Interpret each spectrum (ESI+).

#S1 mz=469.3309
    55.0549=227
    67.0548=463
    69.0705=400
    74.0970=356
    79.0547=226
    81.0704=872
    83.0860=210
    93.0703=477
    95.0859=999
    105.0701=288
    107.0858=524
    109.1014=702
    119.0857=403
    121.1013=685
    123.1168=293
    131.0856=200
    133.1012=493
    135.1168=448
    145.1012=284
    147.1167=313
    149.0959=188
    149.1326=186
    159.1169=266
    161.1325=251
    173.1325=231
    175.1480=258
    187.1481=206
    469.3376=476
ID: Ion formula C30H45O4+; adduct and structure open. Class: Prenol lipids. Confidence 1.00. Elutes at 7.9 min.
Peak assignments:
55.0549: C4H7+
67.0548: C5H7+
69.0705: C5H9+
79.0547: C6H7+
81.0704: C6H9+
83.0860: C6H11+
93.0703: C7H9+
95.0859: C7H11+
105.0701: C8H9+
107.0858: C8H11+
109.1014: C8H13+
119.0857: C9H11+
149.1326: C11H17+
161.1325: C12H17+
175.1480: C13H19+
187.1481: C14H19+

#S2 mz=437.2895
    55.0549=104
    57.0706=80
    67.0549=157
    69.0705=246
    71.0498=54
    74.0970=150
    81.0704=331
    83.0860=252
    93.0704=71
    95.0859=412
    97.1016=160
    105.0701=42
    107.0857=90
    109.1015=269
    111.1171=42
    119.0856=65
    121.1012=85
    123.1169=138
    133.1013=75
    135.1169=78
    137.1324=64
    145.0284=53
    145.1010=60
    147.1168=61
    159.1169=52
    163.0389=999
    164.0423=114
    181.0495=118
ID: Ion C25H41O6+, likely [M+H]+ of C25H40O6; structure open. Class: Fatty Acyls. Confidence 0.96. Elutes at 7.9 min.
Peak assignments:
55.0549: C4H7+
57.0706: C4H9+
67.0549: C5H7+
69.0705: C5H9+
71.0498: C4H7O+
81.0704: C6H9+
83.0860: C6H11+
93.0704: C7H9+
95.0859: C7H11+
97.1016: C7H13+
105.0701: C8H9+
107.0857: C8H11+
109.1015: C8H13+
111.1171: C8H15+
119.0856: C9H11+
137.1324: C10H17+
145.0284: C9H5O2+
163.0389: C9H7O3+
181.0495: C9H9O4+

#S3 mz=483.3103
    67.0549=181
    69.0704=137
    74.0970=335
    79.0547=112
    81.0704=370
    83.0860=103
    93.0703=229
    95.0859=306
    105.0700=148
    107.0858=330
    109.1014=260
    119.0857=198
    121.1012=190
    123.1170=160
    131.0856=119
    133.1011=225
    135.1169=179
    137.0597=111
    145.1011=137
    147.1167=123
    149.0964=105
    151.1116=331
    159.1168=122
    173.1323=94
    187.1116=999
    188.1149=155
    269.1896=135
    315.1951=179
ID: Ion formula C30H43O5+; adduct and structure open. This ion alone may not settle the call. Confidence 0.92. Elutes at 7.9 min.
Peak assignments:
67.0549: C5H7+
69.0704: C5H9+
79.0547: C6H7+
81.0704: C6H9+
83.0860: C6H11+
93.0703: C7H9+
95.0859: C7H11+
105.0700: C8H9+
107.0858: C8H11+
109.1014: C8H13+
119.0857: C9H11+
137.0597: C8H9O2+
151.1116: C10H15O+
187.1116: C13H15O+
269.1896: C19H25O+
315.1951: C20H27O3+ loss of C10H16O2

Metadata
Source given for the study: environmental samples
Mass spectrometer: Q Exactive HF
Preparation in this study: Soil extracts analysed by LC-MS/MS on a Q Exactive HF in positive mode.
Method: positive mode LC-MS/MS, Q Exactive HF
Setting: forest
Material: forest soil
Project: Tuebingen Forest Soil Meta-Metabolome
